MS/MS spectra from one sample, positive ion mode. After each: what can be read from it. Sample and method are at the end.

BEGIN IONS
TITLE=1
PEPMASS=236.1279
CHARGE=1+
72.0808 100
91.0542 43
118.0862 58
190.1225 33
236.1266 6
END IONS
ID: [M+H]+ of C13H17NO3; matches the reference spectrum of C(NC(=O)Cc1ccccc1)(C(=O)O)C(C)C. Eluted at 738 s.
Peak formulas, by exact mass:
- 236.1266 = C13H18NO3+ (precursor)
- 190.1225 = C12H16NO+ loss of CH2O2
- 118.0862 = C5H12NO2+
- 91.0542 = C7H7+ benzyl/tropylium
- 72.0808 = C4H10N+ valine immonium

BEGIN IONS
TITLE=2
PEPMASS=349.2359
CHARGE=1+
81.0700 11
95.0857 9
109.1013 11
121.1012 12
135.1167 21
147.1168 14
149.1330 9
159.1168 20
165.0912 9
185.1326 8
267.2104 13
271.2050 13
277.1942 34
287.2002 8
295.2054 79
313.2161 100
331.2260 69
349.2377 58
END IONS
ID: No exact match. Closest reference: aphidicolin, CC1(CO)C(O)CCC2(C)C1CCC1CC3CC12CCC3(O)CO ([M+H-H2O]+ 321.2424), shifted by +27.9949 (+CO). That gives C21H33O4+. Treat the relationship as a lead only. Eluted at 735 s.
Peak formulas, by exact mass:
- 349.2377 = C21H33O4+ (precursor)
- 331.2260 = C21H31O3+ loss of H2O
- 313.2161 = C21H29O2+ loss of 2 H2O
- 295.2054 = C21H27O+ loss of 3 H2O
- 267.2104 = C20H27+ loss of CH6O4
- 185.1326 = C14H17+
- 159.1168 = C12H15+
- 149.1330 = C11H17+
- 147.1168 = C11H15+
- 135.1167 = C10H15+
- 121.1012 = C9H13+
- 109.1013 = C8H13+
- 95.0857 = C7H11+
- 81.0700 = C6H9+

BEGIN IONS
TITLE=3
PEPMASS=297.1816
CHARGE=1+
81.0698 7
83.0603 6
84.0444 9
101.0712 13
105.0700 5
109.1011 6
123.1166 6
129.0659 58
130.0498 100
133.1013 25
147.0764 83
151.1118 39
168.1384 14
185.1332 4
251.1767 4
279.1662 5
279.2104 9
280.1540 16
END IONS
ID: C15H25N2O4+; most likely C15H24N2O4 as [M+H]+. No structure assigned. Class: Carboxylic acids and derivatives. Eluted at 735 s.
Peak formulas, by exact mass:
- 280.1540 = C15H22NO4+ loss of NH3
- 185.1332 = C14H17+
- 168.1384 = C10H18NO+
- 151.1118 = C10H15O+
- 147.0764 = C5H11N2O3+
- 133.1013 = C10H13+
- 130.0498 = C5H8NO3+
- 129.0659 = C5H9N2O2+
- 123.1166 = C9H15+
- 109.1011 = C8H13+
- 105.0700 = C8H9+
- 101.0712 = C4H9N2O+
- 84.0444 = C4H6NO+
- 83.0603 = C4H7N2+
- 81.0698 = C6H9+

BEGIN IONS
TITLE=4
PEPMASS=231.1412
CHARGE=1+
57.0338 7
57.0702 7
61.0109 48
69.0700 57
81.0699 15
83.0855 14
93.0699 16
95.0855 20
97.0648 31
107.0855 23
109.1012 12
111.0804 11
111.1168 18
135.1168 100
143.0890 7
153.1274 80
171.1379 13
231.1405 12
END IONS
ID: Ion formula C12H23O2S+; adduct and structure open. Eluted at 733 s.
Peak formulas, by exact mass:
- 231.1405 = C12H23O2S+ (precursor)
- 171.1379 = C10H19O2+ loss of C2H4S
- 153.1274 = C10H17O+ loss of C2H6OS
- 143.0890 = C8H15S+ loss of C4H8O2
- 135.1168 = C10H15+ loss of C2H8O2S
- 111.1168 = C8H15+
- 111.0804 = C7H11O+
- 109.1012 = C8H13+
- 107.0855 = C8H11+
- 97.0648 = C6H9O+
- 95.0855 = C7H11+
- 93.0699 = C7H9+
- 83.0855 = C6H11+
- 81.0699 = C6H9+
- 69.0700 = C5H9+
- 61.0109 = C2H5S+
- 57.0702 = C4H9+
- 57.0338 = C3H5O+

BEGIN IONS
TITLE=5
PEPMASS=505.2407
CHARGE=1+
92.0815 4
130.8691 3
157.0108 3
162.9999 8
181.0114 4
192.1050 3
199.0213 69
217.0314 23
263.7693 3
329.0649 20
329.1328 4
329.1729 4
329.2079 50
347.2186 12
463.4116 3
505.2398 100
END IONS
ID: C25H38NaO9+; most likely C25H38O9 as [M+Na]+. No structure assigned. Eluted at 727 s.
Possible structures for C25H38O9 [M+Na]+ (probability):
- 11-beta-hydroxyandrosterone-3-glucuronide, CC12CC(O)C3C(CCC4CC(OC5OC(C(=O)O)C(O)C(O)C5O)CCC43C)C1CCC2=O, p=0.16
- not listed, p=0.84
Peak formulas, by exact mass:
- 505.2398 = C25H38NaO9+ (precursor)
- 347.2186 = C19H32NaO4+
- 329.2079 = C19H30NaO3+
- 329.1729 = C18H26NaO4+
- 217.0314 = C6H10NaO7+
- 199.0213 = C6H8NaO6+
- 181.0114 = C6H6NaO5+
- 162.9999 = C6H4NaO4+
- 157.0108 = C4H6NaO5+

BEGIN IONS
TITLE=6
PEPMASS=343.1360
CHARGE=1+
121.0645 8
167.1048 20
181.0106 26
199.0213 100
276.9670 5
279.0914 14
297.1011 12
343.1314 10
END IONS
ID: C14H24NaO8+; most likely C14H24O8 as [M+Na]+. No structure assigned. Class: Organooxygen compounds. Eluted at 733 s.
Possible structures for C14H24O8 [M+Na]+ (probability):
- Valproic acid acyl-glucuronide, CCCC(CCC)C(=O)OC1OC(C(=O)O)C(O)C(O)C1O, p=0.16
- Octanoylglucuronide, CCCCCCCC(=O)OC1OC(C(=O)O)C(O)C(O)C1O, p=0.04
- CCCCC(CC)C(=O)OC1OC(C(=O)O)C(O)C(O)C1O, p=0.04
- not listed, p=0.76
Peak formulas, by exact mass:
- 199.0213 = C6H8NaO6+
- 181.0106 = C6H6NaO5+
- 167.1048 = C8H16NaO2+
- 121.0645 = C8H9O+

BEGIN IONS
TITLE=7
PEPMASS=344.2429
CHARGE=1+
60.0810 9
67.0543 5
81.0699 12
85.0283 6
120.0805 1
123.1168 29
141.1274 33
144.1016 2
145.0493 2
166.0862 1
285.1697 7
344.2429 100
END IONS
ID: Ion formula C18H34NO5+; adduct and structure open. Eluted at 734 s.
Peak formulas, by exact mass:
- 344.2429 = C18H34NO5+ (precursor)
- 285.1697 = C15H25O5+ loss of C3H9N
- 145.0493 = C6H9O4+
- 144.1016 = C7H14NO2+
- 141.1274 = C9H17O+
- 123.1168 = C9H15+
- 85.0283 = C4H5O2+
- 81.0699 = C6H9+
- 67.0543 = C5H7+
- 60.0810 = C3H10N+

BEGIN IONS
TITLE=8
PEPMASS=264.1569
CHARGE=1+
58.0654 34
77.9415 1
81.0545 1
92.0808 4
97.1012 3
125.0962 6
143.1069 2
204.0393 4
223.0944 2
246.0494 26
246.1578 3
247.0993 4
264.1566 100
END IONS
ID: Ion formula C13H23NNaO3+; adduct and structure open. Another ion of the same compound would help confirm this. Eluted at 736 s.
Peak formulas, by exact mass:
- 264.1566 = C13H23NNaO3+ (precursor)
- 143.1069 = C8H15O2+
- 125.0962 = C8H13O+
- 97.1012 = C7H13+
- 58.0654 = C3H8N+

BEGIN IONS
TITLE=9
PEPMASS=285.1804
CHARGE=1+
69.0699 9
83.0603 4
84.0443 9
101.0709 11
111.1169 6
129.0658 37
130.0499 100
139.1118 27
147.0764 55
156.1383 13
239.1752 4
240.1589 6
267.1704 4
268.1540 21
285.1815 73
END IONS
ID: Ion formula C14H25N2O4+; adduct and structure open. Class: Carboxylic acids and derivatives. Eluted at 730 s.
Peak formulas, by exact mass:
- 285.1815 = C14H25N2O4+ (precursor)
- 268.1540 = C14H22NO4+ loss of NH3
- 267.1704 = C14H23N2O3+ loss of H2O
- 240.1589 = C13H22NO3+ loss of CH3NO
- 239.1752 = C13H23N2O2+ loss of CH2O2
- 156.1383 = C9H18NO+
- 147.0764 = C5H11N2O3+
- 139.1118 = C9H15O+
- 130.0499 = C5H8NO3+
- 129.0658 = C5H9N2O2+
- 111.1169 = C8H15+
- 101.0709 = C4H9N2O+
- 84.0443 = C4H6NO+
- 83.0603 = C4H7N2+
- 69.0699 = C5H9+

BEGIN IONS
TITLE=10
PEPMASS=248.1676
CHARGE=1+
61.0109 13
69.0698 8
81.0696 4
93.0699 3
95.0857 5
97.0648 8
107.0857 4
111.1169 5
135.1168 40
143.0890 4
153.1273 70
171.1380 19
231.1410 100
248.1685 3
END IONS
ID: Ion formula C12H26NO2S+; adduct and structure open. Eluted at 735 s.
Peak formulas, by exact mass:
- 248.1685 = C12H26NO2S+ (precursor)
- 231.1410 = C12H23O2S+ loss of NH3
- 171.1380 = C10H19O2+ loss of C2H7NS
- 153.1273 = C10H17O+ loss of C2H9NOS
- 143.0890 = C8H15S+
- 135.1168 = C10H15+
- 111.1169 = C8H15+
- 107.0857 = C8H11+
- 97.0648 = C6H9O+
- 95.0857 = C7H11+
- 81.0696 = C6H9+
- 69.0698 = C5H9+
- 61.0109 = C2H5S+

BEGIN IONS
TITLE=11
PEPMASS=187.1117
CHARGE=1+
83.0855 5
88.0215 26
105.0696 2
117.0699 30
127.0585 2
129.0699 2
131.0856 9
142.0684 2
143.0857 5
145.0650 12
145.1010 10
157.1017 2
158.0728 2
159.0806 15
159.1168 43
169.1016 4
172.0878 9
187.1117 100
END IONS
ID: Ion formula C13H15O+; adduct and structure open. Eluted at 733 s.
Peak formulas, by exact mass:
- 187.1117 = C13H15O+ (precursor)
- 172.0878 = C12H12O+•
- 169.1016 = C13H13+ loss of H2O
- 159.1168 = C12H15+ loss of CO
- 159.0806 = C11H11O+ loss of C2H4
- 157.1017 = C12H13+ loss of CH2O
- 145.1010 = C11H13+ loss of C2H2O
- 145.0650 = C10H9O+ loss of C3H6
- 143.0857 = C11H11+ loss of C2H4O
- 131.0856 = C10H11+ loss of C3H4O
- 129.0699 = C10H9+ loss of C3H6O
- 117.0699 = C9H9+ loss of C4H6O
- 105.0696 = C8H9+ loss of C5H6O
- 83.0855 = C6H11+

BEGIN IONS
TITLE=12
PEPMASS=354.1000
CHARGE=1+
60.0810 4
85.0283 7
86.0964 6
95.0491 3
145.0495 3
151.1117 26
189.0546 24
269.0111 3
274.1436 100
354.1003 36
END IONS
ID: C16H20NO6S+; most likely C16H19NO6S as [M+H]+. No structure assigned. Eluted at 743 s.
Possible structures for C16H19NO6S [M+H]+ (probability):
- O=C(C=CC=Cc1ccc(OS(=O)(=O)O)c(O)c1)N1CCCCC1 (in silico), p=0.06
- O=C(C=CC=Cc1ccc(O)c(OS(=O)(=O)O)c1)N1CCCCC1 (in silico), p=0.05
- not listed, p=0.89
Peak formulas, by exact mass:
- 354.1003 = C16H20NO6S+ (precursor)
- 274.1436 = C16H20NO3+ loss of SO3
- 189.0546 = C11H9O3+
- 151.1117 = C10H15O+
- 86.0964 = C5H12N+
- 85.0283 = C4H5O2+
- 60.0810 = C3H10N+

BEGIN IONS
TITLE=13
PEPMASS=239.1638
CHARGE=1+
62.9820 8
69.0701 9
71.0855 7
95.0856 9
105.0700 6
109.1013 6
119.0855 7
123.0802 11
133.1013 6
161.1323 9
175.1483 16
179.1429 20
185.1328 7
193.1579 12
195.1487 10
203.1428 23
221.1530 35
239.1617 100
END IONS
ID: Unassigned. Eluted at 719 s.

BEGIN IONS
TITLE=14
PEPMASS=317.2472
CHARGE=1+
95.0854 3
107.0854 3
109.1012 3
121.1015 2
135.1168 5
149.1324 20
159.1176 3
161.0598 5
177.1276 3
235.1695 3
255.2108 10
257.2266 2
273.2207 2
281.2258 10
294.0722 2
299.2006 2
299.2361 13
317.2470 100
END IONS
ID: Ion formula C21H33O2+; adduct and structure open. Class: Steroids and steroid derivatives. Eluted at 742 s.
Peak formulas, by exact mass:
- 317.2470 = C21H33O2+ (precursor)
- 299.2361 = C21H31O+ loss of H2O
- 281.2258 = C21H29+ loss of 2 H2O
- 273.2207 = C19H29O+ loss of C2H4O
- 257.2266 = C19H29+ loss of C2H4O2
- 255.2108 = C19H27+ loss of C2H6O2
- 235.1695 = C15H23O2+ loss of C6H10
- 177.1276 = C12H17O+
- 161.0598 = C10H9O2+
- 159.1176 = C12H15+
- 149.1324 = C11H17+
- 135.1168 = C10H15+
- 121.1015 = C9H13+
- 109.1012 = C8H13+
- 107.0854 = C8H11+
- 95.0854 = C7H11+

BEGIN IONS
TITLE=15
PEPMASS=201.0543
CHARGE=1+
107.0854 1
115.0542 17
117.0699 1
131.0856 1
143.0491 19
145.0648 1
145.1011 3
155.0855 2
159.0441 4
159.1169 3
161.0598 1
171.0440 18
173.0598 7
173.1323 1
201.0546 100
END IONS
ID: Ion formula C12H9O3+; adduct and structure open. Eluted at 740 s.
Peak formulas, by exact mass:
- 201.0546 = C12H9O3+ (precursor)
- 173.0598 = C11H9O2+ loss of CO
- 171.0440 = C11H7O2+ loss of CH2O
- 159.0441 = C10H7O2+ loss of C2H2O
- 145.0648 = C10H9O+ loss of C2O2
- 143.0491 = C10H7O+ loss of C2H2O2
- 117.0699 = C9H9+ loss of C3O3
- 115.0542 = C9H7+ loss of C3H2O3

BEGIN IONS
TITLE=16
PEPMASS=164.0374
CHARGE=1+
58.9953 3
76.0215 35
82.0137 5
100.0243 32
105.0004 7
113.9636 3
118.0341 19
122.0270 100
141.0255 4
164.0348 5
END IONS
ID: Level 2: N-acetyl-l-cysteine | C5H9NO3S | [M+H]+ | CC(O)=NC(CS)C(=O)O. Eluted at 721 s.
Peak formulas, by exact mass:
- 122.0270 = C3H8NO2S+ loss of C2H2O
- 105.0004 = C3H5O2S+ loss of C2H5NO
- 76.0215 = C2H6NS+ loss of C3H4O3
- 58.9953 = C2H3S+

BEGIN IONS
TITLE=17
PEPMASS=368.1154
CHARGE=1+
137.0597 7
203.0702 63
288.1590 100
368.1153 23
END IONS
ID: C17H22NO6S+; most likely C17H21NO6S as [M+H]+. No structure assigned. Eluted at 728 s.
Possible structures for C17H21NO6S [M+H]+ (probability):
- COc1cc(C=CC=CC(=O)N2CCCCC2)ccc1OS(=O)(=O)O (in silico), p=0.21
- not listed, p=0.79
Peak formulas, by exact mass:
- 368.1153 = C17H22NO6S+ (precursor)
- 288.1590 = C17H22NO3+ loss of SO3
- 203.0702 = C12H11O3+
- 137.0597 = C8H9O2+

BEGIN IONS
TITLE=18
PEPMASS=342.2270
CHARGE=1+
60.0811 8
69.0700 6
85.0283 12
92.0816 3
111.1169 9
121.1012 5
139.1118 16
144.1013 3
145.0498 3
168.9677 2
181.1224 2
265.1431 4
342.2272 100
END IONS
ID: CAR 11:2;O, C18H31NO5, [M+H]+; acylcarnitine by its class-specific fragments. Eluted at 720 s.
Peak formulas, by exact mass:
- 342.2272 = C18H32NO5+ (precursor)
- 265.1431 = C15H21O4+ loss of C3H11NO
- 181.1224 = C11H17O2+
- 145.0498 = C6H9O4+
- 144.1013 = C7H14NO2+
- 139.1118 = C9H15O+
- 121.1012 = C9H13+
- 111.1169 = C8H15+
- 85.0283 = C4H5O2+
- 69.0700 = C5H9+
- 60.0811 = C3H10N+

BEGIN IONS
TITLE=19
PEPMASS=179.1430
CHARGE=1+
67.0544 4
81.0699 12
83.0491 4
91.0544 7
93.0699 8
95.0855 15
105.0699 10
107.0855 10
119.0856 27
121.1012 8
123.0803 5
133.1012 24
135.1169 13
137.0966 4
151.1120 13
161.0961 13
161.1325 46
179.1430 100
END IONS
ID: Ion formula C12H19O+; adduct and structure open. Eluted at 735 s.
Peak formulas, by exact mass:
- 179.1430 = C12H19O+ (precursor)
- 161.1325 = C12H17+ loss of H2O
- 151.1120 = C10H15O+ loss of C2H4
- 137.0966 = C9H13O+ loss of C3H6
- 135.1169 = C10H15+ loss of C2H4O
- 133.1012 = C10H13+ loss of C2H6O
- 123.0803 = C8H11O+ loss of C4H8
- 121.1012 = C9H13+ loss of C3H6O
- 119.0856 = C9H11+ loss of C3H8O
- 107.0855 = C8H11+ loss of C4H8O
- 105.0699 = C8H9+ loss of C4H10O
- 95.0855 = C7H11+ loss of C5H8O
- 93.0699 = C7H9+ loss of C5H10O
- 91.0544 = C7H7+ loss of C5H12O
- 83.0491 = C5H7O+ loss of C7H12
- 81.0699 = C6H9+ loss of C6H10O
- 67.0544 = C5H7+

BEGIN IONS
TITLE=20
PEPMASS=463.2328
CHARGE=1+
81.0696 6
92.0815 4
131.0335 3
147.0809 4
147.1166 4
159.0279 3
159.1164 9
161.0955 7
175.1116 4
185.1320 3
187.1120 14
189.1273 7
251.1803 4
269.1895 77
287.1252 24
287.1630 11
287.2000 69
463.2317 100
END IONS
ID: Ion formula C25H35O8+; adduct and structure open. Eluted at 735 s.
Possible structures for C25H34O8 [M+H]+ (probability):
- 6-dehydrotestosterone 17-glucosiduronic acid, CC12CCC(=O)C=C1C=CC1C2CCC2(C)C(OC3OC(C(=O)O)C(O)C(O)C3O)CCC12, p=0.15
- CC12CCC3C(CC=C4C=C(OC5OC(C(=O)O)C(O)C(O)C5O)CCC43C)C1CCC2=O, p=0.07
- not listed, p=0.78
Peak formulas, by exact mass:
- 463.2317 = C25H35O8+ (precursor)
- 287.2000 = C19H27O2+
- 269.1895 = C19H25O+
- 251.1803 = C19H23+
- 189.1273 = C13H17O+
- 187.1120 = C13H15O+
- 185.1320 = C14H17+
- 175.1116 = C12H15O+
- 161.0955 = C11H13O+
- 159.1164 = C12H15+
- 159.0279 = C6H7O5+
- 147.1166 = C11H15+
- 147.0809 = C10H11O+
- 131.0335 = C5H7O4+
- 81.0696 = C6H9+

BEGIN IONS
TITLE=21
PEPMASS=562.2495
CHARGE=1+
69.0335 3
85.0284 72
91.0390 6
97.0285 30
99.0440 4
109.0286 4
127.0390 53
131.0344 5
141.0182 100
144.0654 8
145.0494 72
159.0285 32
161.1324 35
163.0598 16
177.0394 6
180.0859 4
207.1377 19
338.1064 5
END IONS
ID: C25H40NO13+; most likely C25H36O13 as [M+NH4]+. No structure assigned. Eluted at 744 s.
Peak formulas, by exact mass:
- 207.1377 = C13H19O2+
- 180.0859 = C6H14NO5+
- 177.0394 = C6H9O6+
- 163.0598 = C6H11O5+
- 161.1324 = C12H17+
- 159.0285 = C6H7O5+
- 145.0494 = C6H9O4+
- 141.0182 = C6H5O4+
- 131.0344 = C5H7O4+
- 127.0390 = C6H7O3+
- 99.0440 = C5H7O2+
- 97.0285 = C5H5O2+
- 91.0390 = C3H7O3+
- 85.0284 = C4H5O2+

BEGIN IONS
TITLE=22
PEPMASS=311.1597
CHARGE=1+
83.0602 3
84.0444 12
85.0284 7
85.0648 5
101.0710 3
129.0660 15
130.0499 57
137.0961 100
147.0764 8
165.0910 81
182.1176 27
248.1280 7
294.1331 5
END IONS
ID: Level 3: related to the [M+H]+ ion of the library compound, CC=CC=CC(=O)NC(CCC(N)=O)C(=O)O, with +C4H6O (+70.0419 Da). That gives C15H22N2O5 ([M+H]+). The formula is firmer than the structure. Eluted at 730 s.
Peak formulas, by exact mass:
- 294.1331 = C15H20NO5+ loss of NH3
- 182.1176 = C10H16NO2+
- 165.0910 = C10H13O2+
- 147.0764 = C5H11N2O3+
- 137.0961 = C9H13O+
- 130.0499 = C5H8NO3+
- 129.0660 = C5H9N2O2+
- 101.0710 = C4H9N2O+
- 85.0284 = C4H5O2+
- 84.0444 = C4H6NO+
- 83.0602 = C4H7N2+

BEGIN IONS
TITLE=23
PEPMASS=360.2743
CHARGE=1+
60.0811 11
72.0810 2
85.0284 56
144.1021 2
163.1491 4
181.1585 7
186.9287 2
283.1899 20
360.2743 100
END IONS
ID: acylcarnitine; CAR 12:0;O; C19H37NO5; [M+H]+. The places of the oxygens and of any double bond are not determined. Eluted at 723 s.
Peak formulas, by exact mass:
- 360.2743 = C19H38NO5+ (precursor)
- 283.1899 = C16H27O4+ loss of C3H11NO
- 181.1585 = C12H21O+
- 144.1021 = C7H14NO2+
- 85.0284 = C4H5O2+
- 60.0811 = C3H10N+

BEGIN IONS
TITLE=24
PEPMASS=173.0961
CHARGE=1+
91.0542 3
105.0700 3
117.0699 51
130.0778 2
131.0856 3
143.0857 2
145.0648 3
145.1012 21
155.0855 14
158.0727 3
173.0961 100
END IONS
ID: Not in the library, but it fragments like 4-Phenyl-3-buten-2-one (CC(=O)C=Cc1ccccc1) offset by +26.0157 = +C2H2. Formula C12H12O, [M+H]+. Suggests C2H2 more (two carbons and a double bond). The scaffold is a hypothesis. Eluted at 737 s.
Peak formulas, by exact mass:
- 173.0961 = C12H13O+ (precursor)
- 155.0855 = C12H11+ loss of H2O
- 145.1012 = C11H13+ loss of CO
- 145.0648 = C10H9O+ loss of C2H4
- 143.0857 = C11H11+ loss of CH2O
- 131.0856 = C10H11+ loss of C2H2O
- 117.0699 = C9H9+ loss of C3H4O
- 105.0700 = C8H9+ loss of C4H4O
- 91.0542 = C7H7+ loss of C5H6O

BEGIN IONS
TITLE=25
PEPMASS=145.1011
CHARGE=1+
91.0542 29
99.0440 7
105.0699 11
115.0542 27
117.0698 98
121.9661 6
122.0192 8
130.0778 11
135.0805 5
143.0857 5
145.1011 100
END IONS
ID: Ion formula C11H13+; adduct and structure open. Possibly an in-source product of scan 24. Eluted at 736 s.
Peak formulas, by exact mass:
- 145.1011 = C11H13+ (precursor)
- 130.0778 = C10H10+•
- 117.0698 = C9H9+ loss of C2H4
- 115.0542 = C9H7+ loss of C2H6
- 105.0699 = C8H9+ loss of C3H4
- 91.0542 = C7H7+ loss of C4H6

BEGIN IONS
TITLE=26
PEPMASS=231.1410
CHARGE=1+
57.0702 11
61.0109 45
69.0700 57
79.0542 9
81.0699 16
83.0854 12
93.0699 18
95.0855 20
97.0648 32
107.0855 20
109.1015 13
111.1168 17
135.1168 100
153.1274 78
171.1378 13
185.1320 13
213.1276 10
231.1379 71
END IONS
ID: No confident match or formula. Eluted at 740 s.

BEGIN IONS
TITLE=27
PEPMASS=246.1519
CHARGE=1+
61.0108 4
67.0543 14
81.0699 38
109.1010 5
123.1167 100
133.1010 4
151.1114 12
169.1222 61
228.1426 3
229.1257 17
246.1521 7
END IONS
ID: Ion formula C12H24NO2S+; adduct and structure open. Eluted at 729 s.
Peak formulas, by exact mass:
- 246.1521 = C12H24NO2S+ (precursor)
- 229.1257 = C12H21O2S+ loss of NH3
- 169.1222 = C10H17O2+ loss of C2H7NS
- 151.1114 = C10H15O+ loss of C2H9NOS
- 123.1167 = C9H15+
- 109.1010 = C8H13+
- 81.0699 = C6H9+
- 67.0543 = C5H7+
- 61.0108 = C2H5S+

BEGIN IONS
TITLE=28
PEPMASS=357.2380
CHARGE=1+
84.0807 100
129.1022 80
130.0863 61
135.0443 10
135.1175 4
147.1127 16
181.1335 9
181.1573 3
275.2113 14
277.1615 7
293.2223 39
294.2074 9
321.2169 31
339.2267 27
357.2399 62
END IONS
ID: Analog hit: FA 10:1 amide of lysine | [M+H]+ | delta +58.0055 | +C2H2O2. So [M+H]+ of C18H32N2O5. Treat the relationship as a lead only. Eluted at 722 s.
Peak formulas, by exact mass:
- 357.2399 = C18H33N2O5+ (precursor)
- 339.2267 = C18H31N2O4+ loss of H2O
- 321.2169 = C18H29N2O3+ loss of 2 H2O
- 147.1127 = C6H15N2O2+
- 135.1175 = C10H15+
- 130.0863 = C6H12NO2+
- 129.1022 = C6H13N2O+
- 84.0807 = C5H10N+

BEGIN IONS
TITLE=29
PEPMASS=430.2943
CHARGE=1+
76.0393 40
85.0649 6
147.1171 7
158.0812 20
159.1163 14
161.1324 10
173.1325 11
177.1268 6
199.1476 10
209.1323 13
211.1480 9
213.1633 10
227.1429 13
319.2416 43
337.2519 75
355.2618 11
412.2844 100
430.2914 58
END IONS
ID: [M+H-2H2O]+ of glycocholic acid (C26H43NO6); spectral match. CC12C(O)CC3C(C(O)CC4CC(O)CCC43C)C1CCC2C(C)CCC(=O)NCC(=O)O. Eluted at 723 s.
Peak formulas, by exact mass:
- 430.2914 = C26H40NO4+ (precursor)
- 412.2844 = C26H38NO3+ loss of H2O
- 337.2519 = C24H33O+ loss of C2H7NO3
- 319.2416 = C24H31+
- 227.1429 = C16H19O+
- 213.1633 = C16H21+
- 211.1480 = C16H19+
- 209.1323 = C16H17+
- 199.1476 = C15H19+
- 173.1325 = C13H17+
- 161.1324 = C12H17+
- 159.1163 = C12H15+
- 158.0812 = C7H12NO3+
- 147.1171 = C11H15+
- 85.0649 = C5H9O+
- 76.0393 = C2H6NO2+

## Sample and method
Organism: Homo sapiens
Method: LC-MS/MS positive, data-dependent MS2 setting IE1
Treatment: nonsmokers
Material: urine
Project: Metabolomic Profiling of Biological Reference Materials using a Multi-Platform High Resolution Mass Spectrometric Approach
